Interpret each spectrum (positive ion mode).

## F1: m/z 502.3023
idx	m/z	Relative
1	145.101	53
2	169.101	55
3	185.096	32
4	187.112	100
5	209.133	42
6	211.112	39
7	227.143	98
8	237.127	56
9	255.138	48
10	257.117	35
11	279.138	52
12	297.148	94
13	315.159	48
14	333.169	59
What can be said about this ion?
Ion C25H44NO9+, likely [M+NH4]+ of C25H40O9; structure open. Retention time: 3.1 min.
Peaks:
- 257.117 C16H17O3+
- 255.138 C17H19O2+
- 237.127 C17H17O+
- 227.143 C16H19O+
- 211.112 C15H15O+
- 209.133 C16H17+
- 187.112 C13H15O+
- 185.096 C13H13O+
- 169.101 C13H13+
- 145.101 C11H13+

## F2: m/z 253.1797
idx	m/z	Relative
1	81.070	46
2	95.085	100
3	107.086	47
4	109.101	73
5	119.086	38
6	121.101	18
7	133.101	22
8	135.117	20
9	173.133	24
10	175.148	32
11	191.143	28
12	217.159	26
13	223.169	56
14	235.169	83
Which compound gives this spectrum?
The ion is C15H25O3+. Retention time: 2.5 min.
Peaks:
- 235.169 C15H23O2+ (loss of H2O)
- 223.169 C14H23O2+ (loss of CH2O)
- 217.159 C15H21O+ (loss of 2 H2O)
- 191.143 C13H19O+ (loss of C2H6O2)
- 175.148 C13H19+ (loss of C2H6O3)
- 173.133 C13H17+ (loss of C2H8O3)
- 135.117 C10H15+
- 133.101 C10H13+
- 121.101 C9H13+
- 119.086 C9H11+
- 109.101 C8H13+
- 107.086 C8H11+
- 95.085 C7H11+
- 81.070 C6H9+

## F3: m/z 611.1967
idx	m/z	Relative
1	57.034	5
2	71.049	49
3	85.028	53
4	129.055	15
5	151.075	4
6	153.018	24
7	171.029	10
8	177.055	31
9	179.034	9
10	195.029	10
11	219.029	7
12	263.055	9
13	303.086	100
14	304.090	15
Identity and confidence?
[M+H]+ of C28H34O15: Neohesperidin, COc1ccc(C2CC(=O)c3c(O)cc(OC4OC(CO)C(O)C(O)C4OC4OC(C)C(O)C(O)C4O)cc3O2)cc1O, or an isomer much like it. Class: Flavonoids. Retention time: 3.0 min.
Peaks:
- 303.086 C16H15O6+
- 263.055 C13H11O6+
- 219.029 C11H7O5+
- 195.029 C9H7O5+
- 179.034 C9H7O4+
- 177.055 C10H9O3+
- 171.029 C7H7O5+
- 153.018 C7H5O4+
- 129.055 C6H9O3+
- 85.028 C4H5O2+
- 71.049 C4H7O+
- 57.034 C3H5O+
Possible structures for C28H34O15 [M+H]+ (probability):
- Hesperidin, COc1ccc(C2CC(=O)c3c(O)cc(OC4OC(COC5OC(C)C(O)C(O)C5O)C(O)C(O)C4O)cc3O2)cc1O (30%)
- Neohesperidin, COc1ccc(C2CC(=O)c3c(O)cc(OC4OC(CO)C(O)C(O)C4OC4OC(C)C(O)C(O)C4O)cc3O2)cc1O (15%)
- something else (55%)

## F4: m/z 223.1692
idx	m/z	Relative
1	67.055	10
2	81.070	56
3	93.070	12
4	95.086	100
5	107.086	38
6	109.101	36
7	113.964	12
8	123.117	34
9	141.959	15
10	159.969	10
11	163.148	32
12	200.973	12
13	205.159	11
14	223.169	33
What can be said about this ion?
The ion is C14H23O2+. May be an in-source fragment of F2. Retention time: 2.5 min.
Peaks:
- 223.169 precursor
- 205.159 C14H21O+ (loss of H2O)
- 163.148 C12H19+ (loss of C2H4O2)
- 123.117 C9H15+
- 109.101 C8H13+
- 107.086 C8H11+
- 95.086 C7H11+
- 93.070 C7H9+
- 81.070 C6H9+
- 67.055 C5H7+

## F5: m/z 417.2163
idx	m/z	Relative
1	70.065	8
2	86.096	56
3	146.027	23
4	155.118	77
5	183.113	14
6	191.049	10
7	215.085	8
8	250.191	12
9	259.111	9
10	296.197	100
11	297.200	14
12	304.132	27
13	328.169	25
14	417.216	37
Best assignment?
The ion is C18H33N4O5S+. Retention time: 2.9 min.
Peaks:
- 417.216 precursor
- 328.169 C15H26N3O3S+ (loss of C3H7NO2)
- 304.132 C12H22N3O4S+
- 296.197 C15H26N3O3+
- 259.111 C11H19N2O3S+
- 250.191 C14H24N3O+
- 215.085 C9H15N2O2S+
- 183.113 C9H15N2O2+
- 155.118 C8H15N2O+
- 146.027 C5H8NO2S+
- 86.096 C5H12N+
- 70.065 C4H8N+

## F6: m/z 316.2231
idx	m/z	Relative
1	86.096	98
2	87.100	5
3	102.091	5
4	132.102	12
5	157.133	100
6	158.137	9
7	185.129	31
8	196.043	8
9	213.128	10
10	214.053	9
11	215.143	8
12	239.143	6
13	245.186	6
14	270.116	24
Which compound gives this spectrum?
Ion C15H30N3O4+, likely [M+H]+ of C15H29N3O4; structure open. Retention time: 2.6 min.
Peaks:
- 245.186 C12H25N2O3+ (loss of C3H5NO)
- 185.129 C9H17N2O2+
- 157.133 C8H17N2O+
- 132.102 C6H14NO2+
- 102.091 C5H12NO+
- 86.096 C5H12N+
Possible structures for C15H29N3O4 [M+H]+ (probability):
- Ala-Ile-Ile, CCC(C)C(NC(=O)C(NC(=O)C(C)N)C(C)CC)C(=O)O (8%)
- Ala-Ile-Leu, CCC(C)C(NC(=O)C(C)N)C(=O)NC(CC(C)C)C(=O)O (6%)
- Ala-Leu-Ile, CCC(C)C(NC(=O)C(CC(C)C)NC(=O)C(C)N)C(=O)O (5%)
- Ala-Leu-Leu, CC(C)CC(NC(=O)C(CC(C)C)NC(=O)C(C)N)C(=O)O (3%)
- something else (78%)

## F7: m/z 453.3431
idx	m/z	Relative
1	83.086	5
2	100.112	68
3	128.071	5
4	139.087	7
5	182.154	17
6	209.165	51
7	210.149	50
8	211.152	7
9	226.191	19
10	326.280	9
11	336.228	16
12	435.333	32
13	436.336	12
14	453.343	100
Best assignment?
The ion is C24H45N4O4+. Retention time: 2.8 min.
Peaks:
- 453.343 precursor
- 435.333 C24H43N4O3+ (loss of H2O)
- 336.228 C18H30N3O3+
- 326.280 C18H36N3O2+
- 226.191 C12H24N3O+
- 210.149 C12H20NO2+
- 209.165 C12H21N2O+
- 182.154 C11H20NO+
- 139.087 C7H11N2O+
- 128.071 C6H10NO2+
- 100.112 C6H14N+
- 83.086 C6H11+

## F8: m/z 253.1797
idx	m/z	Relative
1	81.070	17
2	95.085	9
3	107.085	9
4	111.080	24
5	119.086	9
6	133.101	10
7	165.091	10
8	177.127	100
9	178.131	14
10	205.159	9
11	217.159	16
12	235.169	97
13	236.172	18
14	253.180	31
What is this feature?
Ion C15H25O3+, likely [M+H]+ of C15H24O3; structure open. Retention time: 2.9 min.
Peaks:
- 253.180 precursor
- 235.169 C15H23O2+ (loss of H2O)
- 217.159 C15H21O+ (loss of 2 H2O)
- 205.159 C14H21O+ (loss of CH4O2)
- 177.127 C12H17O+ (loss of C3H8O2)
- 165.091 C10H13O2+ (loss of C5H12O)
- 133.101 C10H13+
- 119.086 C9H11+
- 111.080 C7H11O+
- 107.085 C8H11+
- 95.085 C7H11+
- 81.070 C6H9+

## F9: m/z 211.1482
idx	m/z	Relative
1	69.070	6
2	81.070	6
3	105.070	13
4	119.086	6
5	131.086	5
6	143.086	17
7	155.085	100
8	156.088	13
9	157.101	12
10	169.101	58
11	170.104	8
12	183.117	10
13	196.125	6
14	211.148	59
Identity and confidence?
The ion is C16H19+. Retention time: 3.0 min.
Peaks:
- 211.148 precursor
- 183.117 C14H15+ (loss of C2H4)
- 169.101 C13H13+ (loss of C3H6)
- 157.101 C12H13+ (loss of C4H6)
- 155.085 C12H11+ (loss of C4H8)
- 143.086 C11H11+ (loss of C5H8)
- 131.086 C10H11+ (loss of C6H8)
- 119.086 C9H11+ (loss of C7H8)
- 105.070 C8H9+
- 81.070 C6H9+
- 69.070 C5H9+

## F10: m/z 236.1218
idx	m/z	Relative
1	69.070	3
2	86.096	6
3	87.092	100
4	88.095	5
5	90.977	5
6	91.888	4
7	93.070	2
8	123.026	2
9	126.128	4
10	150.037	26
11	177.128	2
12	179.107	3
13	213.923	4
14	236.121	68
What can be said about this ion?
Ion C12H18N3S+, likely [M+H]+ of C12H17N3S; structure open. Retention time: 2.7 min.
Peaks:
- 236.121 precursor
- 150.037 C8H8NS+ (loss of C4H10N2)
- 87.092 C4H11N2+
- 86.096 C5H12N+
Possible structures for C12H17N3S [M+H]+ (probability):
- N-(2-methylphenyl)piperazine-1-carbothioamide, Cc1ccccc1NC(=S)N1CCNCC1 (5%)
- N-(3-methylphenyl)piperazine-1-carbothioamide, Cc1cccc(NC(=S)N2CCNCC2)c1 (5%)
- something else (90%)

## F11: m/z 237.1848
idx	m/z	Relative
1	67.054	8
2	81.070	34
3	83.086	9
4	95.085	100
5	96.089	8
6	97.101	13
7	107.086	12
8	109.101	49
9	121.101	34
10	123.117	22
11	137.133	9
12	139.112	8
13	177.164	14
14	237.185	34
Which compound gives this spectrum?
Ion C15H25O2+, likely [M+H]+ of C15H24O2; structure open. Retention time: 3.2 min.
Peaks:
- 237.185 precursor
- 177.164 C13H21+ (loss of C2H4O2)
- 139.112 C9H15O+ (loss of C6H10O)
- 137.133 C10H17+
- 123.117 C9H15+
- 121.101 C9H13+
- 109.101 C8H13+
- 107.086 C8H11+
- 97.101 C7H13+
- 95.085 C7H11+
- 83.086 C6H11+
- 81.070 C6H9+
- 67.054 C5H7+

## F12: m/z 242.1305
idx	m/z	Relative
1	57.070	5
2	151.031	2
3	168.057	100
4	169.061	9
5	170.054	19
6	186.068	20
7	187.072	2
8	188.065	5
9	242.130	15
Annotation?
C13H20ClNO, seen as [M+H]+; assigned to threo-Dihydrobupropion, CC(NC(C)(C)C)C(O)c1cccc(Cl)c1. Class: Benzene and substituted derivatives. Retention time: 3.0 min.
Peaks:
- 242.130 precursor
- 186.068 C9H13ClNO+ (loss of C4H8)
- 168.057 C9H11ClN+ (loss of C4H10O)
- 57.070 C4H9+
Possible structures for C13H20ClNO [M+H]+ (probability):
- threo-Dihydrobupropion, CC(NC(C)(C)C)C(O)c1cccc(Cl)c1 (96%)
- something else (4%)

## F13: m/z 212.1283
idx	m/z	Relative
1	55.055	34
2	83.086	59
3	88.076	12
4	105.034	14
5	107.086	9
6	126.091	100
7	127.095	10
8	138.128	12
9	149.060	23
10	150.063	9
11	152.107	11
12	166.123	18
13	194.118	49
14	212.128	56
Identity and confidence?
The ion is C11H18NO3+. Retention time: 3.2 min.
Peaks:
- 212.128 precursor
- 194.118 C11H16NO2+ (loss of H2O)
- 166.123 C10H16NO+ (loss of CH2O2)
- 152.107 C9H14NO+ (loss of C2H4O2)
- 149.060 C9H9O2+ (loss of C2H9NO)
- 138.128 C9H16N+ (loss of C2H2O3)
- 126.091 C7H12NO+ (loss of C4H6O2)
- 107.086 C8H11+
- 105.034 C7H5O+
- 88.076 C4H10NO+
- 83.086 C6H11+
- 55.055 C4H7+

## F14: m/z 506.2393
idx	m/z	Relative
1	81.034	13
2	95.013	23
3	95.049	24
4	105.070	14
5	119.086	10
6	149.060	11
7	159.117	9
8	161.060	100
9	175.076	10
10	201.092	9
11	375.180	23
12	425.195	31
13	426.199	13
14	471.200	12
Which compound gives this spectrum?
Ion C26H36NO9+, likely [M+NH4]+ of C26H32O9; structure open. Retention time: 3.0 min.
Peaks:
- 471.200 C26H31O8+ (loss of H2O + NH3)
- 425.195 C25H29O6+ (loss of CH7NO3)
- 375.180 C21H27O6+
- 201.092 C13H13O2+
- 175.076 C11H11O2+
- 161.060 C10H9O2+
- 159.117 C12H15+
- 149.060 C9H9O2+
- 119.086 C9H11+
- 105.070 C8H9+
- 95.049 C6H7O+
- 95.013 C5H3O2+
- 81.034 C5H5O+
Possible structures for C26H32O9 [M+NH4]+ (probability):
- Limonoate A-ring-lactone, CC1(C)OC2CC(=O)OCC23C1CC(=O)C1(C)C3CCC(C)(C(O)c2ccoc2)C12OC2C(=O)O (7%)
- CC1(C)OC(=O)CC(O)C2(C)C1CC(=O)C1(C)C2C(O)CC2(C)C(c3ccoc3)OC(=O)C3OC321 (4%)
- something else (89%)

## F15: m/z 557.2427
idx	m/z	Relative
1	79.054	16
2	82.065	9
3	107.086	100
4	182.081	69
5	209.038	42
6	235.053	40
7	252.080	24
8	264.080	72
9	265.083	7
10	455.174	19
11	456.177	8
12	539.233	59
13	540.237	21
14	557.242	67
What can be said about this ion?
Ion C28H37N4O6S+, likely [M+H]+ of C28H36N4O6S; structure open. Class: Benzothiazoles. Retention time: 2.4 min.
Peaks:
- 557.242 precursor
- 539.233 C28H35N4O5S+ (loss of H2O)
- 455.174 C23H27N4O4S+
- 182.081 C9H12NO3+
- 107.086 C8H11+
- 82.065 C5H8N+
- 79.054 C6H7+

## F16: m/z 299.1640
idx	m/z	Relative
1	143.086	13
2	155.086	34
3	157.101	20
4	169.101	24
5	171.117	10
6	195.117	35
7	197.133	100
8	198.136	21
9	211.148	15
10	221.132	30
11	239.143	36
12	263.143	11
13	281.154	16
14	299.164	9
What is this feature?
The ion is C19H23O3+. Retention time: 3.0 min.
Peaks:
- 299.164 precursor
- 281.154 C19H21O2+ (loss of H2O)
- 263.143 C19H19O+ (loss of 2 H2O)
- 239.143 C17H19O+ (loss of C2H4O2)
- 221.132 C17H17+ (loss of C2H6O3)
- 211.148 C16H19+ (loss of C3H4O3)
- 197.133 C15H17+
- 195.117 C15H15+
- 171.117 C13H15+
- 169.101 C13H13+
- 157.101 C12H13+
- 155.086 C12H11+
- 143.086 C11H11+

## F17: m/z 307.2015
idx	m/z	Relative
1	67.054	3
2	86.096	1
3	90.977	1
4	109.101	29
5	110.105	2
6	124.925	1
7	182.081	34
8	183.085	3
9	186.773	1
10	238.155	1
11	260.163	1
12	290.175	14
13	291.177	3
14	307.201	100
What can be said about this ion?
The ion is C17H27N2O3+. Retention time: 2.3 min.
Peaks:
- 307.201 precursor
- 290.175 C17H24NO3+ (loss of NH3)
- 182.081 C9H12NO3+
- 109.101 C8H13+
- 86.096 C5H12N+
- 67.054 C5H7+

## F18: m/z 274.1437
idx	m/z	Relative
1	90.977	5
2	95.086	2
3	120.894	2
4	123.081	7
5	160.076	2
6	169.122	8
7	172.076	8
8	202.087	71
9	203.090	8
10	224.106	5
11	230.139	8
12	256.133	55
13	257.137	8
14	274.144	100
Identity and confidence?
Ion C16H20NO3+, likely [M+H]+ of C16H19NO3; structure open. Class: Quinolines and derivatives. Retention time: 2.4 min.
Peaks:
- 274.144 precursor
- 256.133 C16H18NO2+ (loss of H2O)
- 224.106 C15H14NO+ (loss of CH6O2)
- 202.087 C12H12NO2+ (loss of C4H8O)
- 172.076 C11H10NO+
- 169.122 C10H17O2+
- 123.081 C8H11O+
Possible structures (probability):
- Edulinine, COc1c(CC(O)C(C)(C)O)c(=O)n(C)c2ccccc12 as [M+H-H2O]+ (8%)
- Orijanone, COc1c(CC(=O)C(C)C)c(=O)n(C)c2ccccc12 as [M+H]+ (7%)
- COc1c2c(nc3c(C)cccc13)OC(C(C)(C)O)C2 as [M+H]+ (in silico) (4%)
- COc1c(CC2OC2(C)C)c(=O)n(C)c2ccccc12 as [M+H]+ (4%)
- something else (77%)

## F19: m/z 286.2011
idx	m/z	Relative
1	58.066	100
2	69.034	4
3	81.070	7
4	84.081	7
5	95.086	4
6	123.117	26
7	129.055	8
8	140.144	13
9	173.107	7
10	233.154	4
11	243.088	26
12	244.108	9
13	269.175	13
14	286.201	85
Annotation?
The ion is C15H28NO4+. Retention time: 2.6 min.
Peaks:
- 286.201 precursor
- 269.175 C15H25O4+ (loss of NH3)
- 233.154 C15H21O2+ (loss of 2 H2O + NH3)
- 140.144 C9H18N+
- 129.055 C6H9O3+
- 123.117 C9H15+
- 95.086 C7H11+
- 84.081 C5H10N+
- 81.070 C6H9+
- 69.034 C4H5O+
- 58.066 C3H8N+

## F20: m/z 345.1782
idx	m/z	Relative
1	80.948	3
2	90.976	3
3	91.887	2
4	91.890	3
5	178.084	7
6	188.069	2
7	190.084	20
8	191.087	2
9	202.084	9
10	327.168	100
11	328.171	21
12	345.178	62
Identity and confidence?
The ion is C17H26N2NaO4+. Class: Carboxylic acids and derivatives. Another ion of the same compound would help confirm this. Retention time: 3.1 min.
Peaks:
- 345.178 precursor
- 327.168 C17H24N2NaO3+ (loss of H2O)
- 202.084 C10H13NNaO2+
- 190.084 C9H13NNaO2+
- 178.084 C8H13NNaO2+

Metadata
Organism or sample type: Homo sapiens
Acquired on: Q Exactive
Method: positive mode, Q Exactive
Clinical group: schizophrenia
Material: stool
Dataset: Schizophrenia and aging study
